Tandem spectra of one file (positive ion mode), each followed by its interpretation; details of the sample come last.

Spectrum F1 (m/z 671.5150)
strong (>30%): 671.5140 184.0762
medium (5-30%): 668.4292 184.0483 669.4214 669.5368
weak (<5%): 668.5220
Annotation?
Fragments are those of a sphingomyelin. Mass fits SM 32:3;O2, C37H71N2O6P, as [M+H]+. RT = 8.7 min

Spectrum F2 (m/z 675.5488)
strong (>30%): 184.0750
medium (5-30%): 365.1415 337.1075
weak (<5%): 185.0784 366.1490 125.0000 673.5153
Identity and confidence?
C37H76N2O6P+; most likely C37H75N2O6P as [M+H]+. No structure assigned. Class: Sphingolipids. RT = 9.3 min

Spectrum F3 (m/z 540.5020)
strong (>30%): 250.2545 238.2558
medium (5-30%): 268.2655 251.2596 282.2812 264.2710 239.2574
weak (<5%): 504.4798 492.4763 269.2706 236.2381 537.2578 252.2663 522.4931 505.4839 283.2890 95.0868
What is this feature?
Ion formula C33H66NO4+; adduct and structure open. RT = 10.2 min.
Peak assignments: 504.4798 = C33H62NO2+ loss of 2 H2O; 282.2812 = C18H36NO+; 268.2655 = C17H34NO+; 264.2710 = C18H34N+; 250.2545 = C17H32N+; 238.2558 = C16H32N+

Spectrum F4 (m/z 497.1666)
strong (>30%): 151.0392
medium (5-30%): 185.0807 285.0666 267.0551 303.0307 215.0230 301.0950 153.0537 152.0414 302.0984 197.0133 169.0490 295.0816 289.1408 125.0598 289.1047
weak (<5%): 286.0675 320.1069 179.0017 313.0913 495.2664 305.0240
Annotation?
C23H29O12+; most likely C23H28O12 as [M+H]+. No structure assigned. RT = 3.8 min.
Ranked candidates for C23H28O12 [M+H]+: COc1cc(C(=O)OCC2OC(Oc3cc(OC)c(OC)c(OC)c3)C(O)C(O)C2O)ccc1O (45%); other (55%)
Peak assignments: 313.0913 = C14H17O8+ loss of C9H12O4; 301.0950 = C13H17O8+ loss of C10H12O4; 295.0816 = C14H15O7+; 185.0807 = C9H13O4+; 169.0490 = C8H9O4+; 153.0537 = C8H9O3+; 151.0392 = C8H7O3+; 125.0598 = C7H9O2+

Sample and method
Species: Homo sapiens
MS platform: maXis
Preparation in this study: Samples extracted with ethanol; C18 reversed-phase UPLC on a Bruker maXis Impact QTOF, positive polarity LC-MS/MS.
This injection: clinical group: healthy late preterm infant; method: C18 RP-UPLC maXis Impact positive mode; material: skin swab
